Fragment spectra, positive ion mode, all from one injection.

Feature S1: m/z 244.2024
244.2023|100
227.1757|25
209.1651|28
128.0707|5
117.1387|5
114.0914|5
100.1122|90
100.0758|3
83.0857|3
Composition C12H26N3O2+; not identified further. (p = 1.00). Retention 0.7 min.
Peak formulas, by exact mass: 100.1122 C6H14N+; 114.0914 C6H12NO+; 117.1387 C6H17N2+; 128.0707 C6H10NO2+; 209.1651 C12H21N2O+ (H2O + NH3 lost); 227.1757 C12H23N2O2+ (NH3 lost); 244.2023 C12H26N3O2+ (precursor)

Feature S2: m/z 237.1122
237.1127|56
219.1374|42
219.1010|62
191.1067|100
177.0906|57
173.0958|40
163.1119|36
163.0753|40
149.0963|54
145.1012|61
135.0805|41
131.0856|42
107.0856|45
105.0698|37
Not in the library, but it fragments like a known compound (CC(C(=O)O)=C1CCC2(C)CCC(=O)C(C)C2C1=O) offset by -28.0313 = -C2H4. That gives C13H16O4 ([M+H]+). Treat the relationship as a lead only. Retention 0.3 min.
Peak formulas, by exact mass: 105.0698 C8H9+; 107.0856 C8H11+; 131.0856 C10H11+; 135.0805 C9H11O+; 145.1012 C11H13+ (C2H4O4 lost); 149.0963 C10H13O+ (C3H4O3 lost); 163.0753 C10H11O2+ (C3H6O2 lost); 163.1119 C11H15O+ (C2H2O3 lost); 173.0958 C12H13O+ (CH2O2 + H2O lost); 177.0906 C11H13O2+ (C2H4O2 lost); 191.1067 C12H15O2+ (CH2O2 lost); 219.1010 C13H15O3+ (H2O lost); 237.1127 C13H17O4+ (precursor)

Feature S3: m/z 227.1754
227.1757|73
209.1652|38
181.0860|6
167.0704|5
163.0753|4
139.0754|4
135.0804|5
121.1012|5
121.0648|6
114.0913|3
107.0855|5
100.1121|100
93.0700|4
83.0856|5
Composition C12H23N2O2+; not identified further. (p = 1.00). Retention 0.2 min.
Peak formulas, by exact mass: 83.0856 C6H11+; 93.0700 C7H9+; 100.1121 C6H14N+; 107.0855 C8H11+; 121.0648 C8H9O+; 121.1012 C9H13+; 135.0804 C9H11O+ (C3H12N2O lost); 139.0754 C8H11O2+ (C4H12N2 lost); 209.1652 C12H21N2O+ (H2O lost); 227.1757 C12H23N2O2+ (precursor)

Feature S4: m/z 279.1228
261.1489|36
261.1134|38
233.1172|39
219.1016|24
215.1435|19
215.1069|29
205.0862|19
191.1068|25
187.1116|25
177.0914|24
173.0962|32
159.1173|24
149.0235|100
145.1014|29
Unassigned. Retention 0.4 min.

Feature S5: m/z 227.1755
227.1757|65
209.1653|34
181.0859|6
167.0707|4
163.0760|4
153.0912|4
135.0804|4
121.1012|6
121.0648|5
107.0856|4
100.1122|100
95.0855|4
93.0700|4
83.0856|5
Composition C12H23N2O2+; not identified further. (p = 0.99). Retention 0.1 min.
Peak formulas, by exact mass: 83.0856 C6H11+; 100.1122 C6H14N+; 107.0856 C8H11+; 121.0648 C8H9O+; 121.1012 C9H13+; 135.0804 C9H11O+ (C3H12N2O lost); 209.1653 C12H21N2O+ (H2O lost); 227.1757 C12H23N2O2+ (precursor)

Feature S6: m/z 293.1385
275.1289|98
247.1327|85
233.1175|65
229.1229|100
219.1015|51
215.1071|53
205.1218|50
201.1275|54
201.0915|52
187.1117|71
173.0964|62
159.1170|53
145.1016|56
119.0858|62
No confident match or formula. Retention 0.3 min.

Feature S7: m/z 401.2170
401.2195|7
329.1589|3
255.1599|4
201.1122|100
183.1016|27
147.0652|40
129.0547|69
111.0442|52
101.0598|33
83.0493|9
Composition C20H33O8+; not identified further. (p = 1.00). Retention 0.1 min.
Peak formulas, by exact mass: 83.0493 C5H7O+; 101.0598 C5H9O2+; 111.0442 C6H7O2+; 129.0547 C6H9O3+; 147.0652 C6H11O4+; 183.1016 C10H15O3+; 201.1122 C10H17O4+; 401.2195 C20H33O8+ (precursor)

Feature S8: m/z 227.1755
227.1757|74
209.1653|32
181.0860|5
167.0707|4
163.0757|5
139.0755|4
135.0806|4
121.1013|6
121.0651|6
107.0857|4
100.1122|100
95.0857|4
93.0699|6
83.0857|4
Composition C12H23N2O2+; not identified further. (p = 0.99). Retention 0.5 min.
Peak formulas, by exact mass: 83.0857 C6H11+; 93.0699 C7H9+; 100.1122 C6H14N+; 121.0651 C8H9O+; 121.1013 C9H13+; 135.0806 C9H11O+ (C3H12N2O lost); 209.1653 C12H21N2O+ (H2O lost); 227.1757 C12H23N2O2+ (precursor)

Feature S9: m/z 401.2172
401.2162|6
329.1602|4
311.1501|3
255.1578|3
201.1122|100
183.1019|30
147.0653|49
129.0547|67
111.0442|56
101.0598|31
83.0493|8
Composition C20H33O8+; not identified further. (p = 1.00). Retention 0.2 min.
Peak formulas, by exact mass: 83.0493 C5H7O+; 101.0598 C5H9O2+; 111.0442 C6H7O2+; 129.0547 C6H9O3+; 147.0653 C6H11O4+; 183.1019 C10H15O3+; 201.1122 C10H17O4+; 401.2162 C20H33O8+ (precursor)

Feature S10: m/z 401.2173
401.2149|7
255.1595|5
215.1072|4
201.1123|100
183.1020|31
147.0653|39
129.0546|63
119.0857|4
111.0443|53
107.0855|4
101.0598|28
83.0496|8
Composition C20H33O8+; not identified further. Class: Carboxylic acids and derivatives. (p = 1.00). Retention 0.5 min.
Peak formulas, by exact mass: 83.0496 C5H7O+; 101.0598 C5H9O2+; 107.0855 C8H11+; 111.0443 C6H7O2+; 129.0546 C6H9O3+; 147.0653 C6H11O4+; 183.1020 C10H15O3+; 201.1123 C10H17O4+; 215.1072 C14H15O2+; 255.1595 C14H23O4+; 401.2149 C20H33O8+ (precursor)

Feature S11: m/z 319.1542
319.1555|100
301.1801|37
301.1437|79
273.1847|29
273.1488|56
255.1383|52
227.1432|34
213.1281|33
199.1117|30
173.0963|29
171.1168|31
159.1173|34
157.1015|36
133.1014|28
Composition C18H23O5+; not identified further. (p = 1.00). Retention 0.2 min.
Structure candidates for C18H22O5 [M+H]+, most likely first: 8% Laurycolactone A, CC1=CC(=O)C2(C)C1CC(=O)C1(C)C3C(=O)OC(C3C)C(O)C21; 6% 3-hydroxy-5,17-dioxo-4,5-secoestra-2,10-diene-3-oic acid, CC12CCC3C(=CC=C(O)C(=O)O)C(=O)CCC3C1CCC2=O; 86% none of these
Peak formulas, by exact mass: 133.1014 C10H13+; 157.1015 C12H13+; 159.1173 C12H15+; 171.1168 C13H15+; 173.0963 C12H13O+; 199.1117 C14H15O+; 213.1281 C15H17O+; 227.1432 C16H19O+ (C2H4O4 lost); 255.1383 C17H19O2+ (CH2O2 + H2O lost); 273.1488 C17H21O3+ (CH2O2 lost); 301.1437 C18H21O4+ (H2O lost); 319.1555 C18H23O5+ (precursor)

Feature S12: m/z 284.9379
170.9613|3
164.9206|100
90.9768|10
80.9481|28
No confident match or formula. Retention 0.6 min.

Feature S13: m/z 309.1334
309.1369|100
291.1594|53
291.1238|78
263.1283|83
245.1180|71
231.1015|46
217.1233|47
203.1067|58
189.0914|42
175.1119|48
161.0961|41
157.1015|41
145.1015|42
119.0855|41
No annotation. Retention 0.4 min.

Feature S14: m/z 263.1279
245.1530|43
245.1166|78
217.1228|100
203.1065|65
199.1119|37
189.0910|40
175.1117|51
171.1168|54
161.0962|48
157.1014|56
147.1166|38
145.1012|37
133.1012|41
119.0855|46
No annotation. Retention 0.1 min.

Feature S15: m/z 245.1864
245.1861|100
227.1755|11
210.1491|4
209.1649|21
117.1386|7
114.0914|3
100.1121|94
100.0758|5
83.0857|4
Likely formula C12H24N2O3 ([M+H]+, ion C12H25N2O3+). (p = 0.99). Retention 0.7 min.
Structure candidates for C12H24N2O3 [M+H]+, most likely first: 22% 6-(6-aminohexylamino)-6-oxohexanoic acid, NCCCCCCNC(=O)CCCCC(=O)O (in silico); 78% none of these
Peak formulas, by exact mass: 83.0857 C6H11+; 100.0758 C5H10NO+; 100.1121 C6H14N+; 117.1386 C6H17N2+; 209.1649 C12H21N2O+ (2 H2O lost); 210.1491 C12H20NO2+ (H2O + NH3 lost); 227.1755 C12H23N2O2+ (H2O lost); 245.1861 C12H25N2O3+ (precursor)

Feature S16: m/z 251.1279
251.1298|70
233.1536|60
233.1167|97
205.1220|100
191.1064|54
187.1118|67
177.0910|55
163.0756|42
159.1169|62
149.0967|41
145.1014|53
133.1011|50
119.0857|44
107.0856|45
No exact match. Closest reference: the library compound, CC1C(=O)OC2C3=C(CO)C(=O)C=CC3(C)CCC12 ([M+H]+ 263.1278), shifted by -12.0000 (-C). Likely C14H18O4, observed as [M+H]+. The link is tentative. Retention 0.2 min.
Peak formulas, by exact mass: 107.0856 C8H11+; 119.0857 C9H11+; 133.1011 C10H13+; 145.1014 C11H13+; 149.0967 C10H13O+; 159.1169 C12H15+ (C2H4O4 lost); 163.0756 C10H11O2+ (C4H8O2 lost); 177.0910 C11H13O2+ (C3H6O2 lost); 187.1118 C13H15O+ (CH2O2 + H2O lost); 191.1064 C12H15O2+ (C2H4O2 lost); 205.1220 C13H17O2+ (CH2O2 lost); 233.1167 C14H17O3+ (H2O lost); 251.1298 C14H19O4+ (precursor)

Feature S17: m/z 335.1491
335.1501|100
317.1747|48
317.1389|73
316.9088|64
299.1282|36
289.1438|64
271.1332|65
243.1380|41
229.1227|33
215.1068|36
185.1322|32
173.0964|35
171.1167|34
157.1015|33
Likely formula C18H22O6 ([M+H]+, ion C18H23O6+). (p = 0.73). Retention 0.4 min.
Peak formulas, by exact mass: 157.1015 C12H13+; 171.1167 C13H15+; 173.0964 C12H13O+; 185.1322 C14H17+; 215.1068 C14H15O2+; 229.1227 C15H17O2+; 243.1380 C16H19O2+ (C2H4O4 lost); 271.1332 C17H19O3+ (CH2O2 + H2O lost); 289.1438 C17H21O4+ (CH2O2 lost); 299.1282 C18H19O4+ (2 H2O lost); 317.1389 C18H21O5+ (H2O lost); 335.1501 C18H23O6+ (precursor)

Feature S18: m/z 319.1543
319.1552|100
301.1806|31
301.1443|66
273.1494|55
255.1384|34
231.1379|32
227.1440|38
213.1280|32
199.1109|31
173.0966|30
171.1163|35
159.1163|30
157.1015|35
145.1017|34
Composition C18H23O5+; not identified further. (p = 1.00). Retention 0.3 min.
Peak formulas, by exact mass: 145.1017 C11H13+; 157.1015 C12H13+; 159.1163 C12H15+; 171.1163 C13H15+; 173.0966 C12H13O+; 213.1280 C15H17O+; 227.1440 C16H19O+ (C2H4O4 lost); 231.1379 C15H19O2+ (C3H4O3 lost); 255.1384 C17H19O2+ (CH2O2 + H2O lost); 273.1494 C17H21O3+ (CH2O2 lost); 301.1443 C18H21O4+ (H2O lost); 319.1552 C18H23O5+ (precursor)

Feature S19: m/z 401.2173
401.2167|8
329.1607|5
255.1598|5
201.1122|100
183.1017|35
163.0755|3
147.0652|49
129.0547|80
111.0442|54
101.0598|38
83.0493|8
Composition C20H33O8+; not identified further. Class: Carboxylic acids and derivatives. (p = 1.00). Retention 0.4 min.
Peak formulas, by exact mass: 83.0493 C5H7O+; 101.0598 C5H9O2+; 111.0442 C6H7O2+; 129.0547 C6H9O3+; 147.0652 C6H11O4+; 183.1017 C10H15O3+; 201.1122 C10H17O4+; 255.1598 C14H23O4+; 329.1607 C16H25O7+ (C4H8O lost); 401.2167 C20H33O8+ (precursor)

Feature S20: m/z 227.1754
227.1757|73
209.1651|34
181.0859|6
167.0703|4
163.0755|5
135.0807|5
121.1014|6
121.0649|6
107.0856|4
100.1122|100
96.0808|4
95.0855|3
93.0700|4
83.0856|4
Composition C12H23N2O2+; not identified further. (p = 1.00). Retention 0.1 min.
Peak formulas, by exact mass: 83.0856 C6H11+; 100.1122 C6H14N+; 107.0856 C8H11+; 121.0649 C8H9O+; 121.1014 C9H13+; 135.0807 C9H11O+ (C3H12N2O lost); 209.1651 C12H21N2O+ (H2O lost); 227.1757 C12H23N2O2+ (precursor)

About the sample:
Source given for the study: environmental samples
Acquired on: Q Exactive
Study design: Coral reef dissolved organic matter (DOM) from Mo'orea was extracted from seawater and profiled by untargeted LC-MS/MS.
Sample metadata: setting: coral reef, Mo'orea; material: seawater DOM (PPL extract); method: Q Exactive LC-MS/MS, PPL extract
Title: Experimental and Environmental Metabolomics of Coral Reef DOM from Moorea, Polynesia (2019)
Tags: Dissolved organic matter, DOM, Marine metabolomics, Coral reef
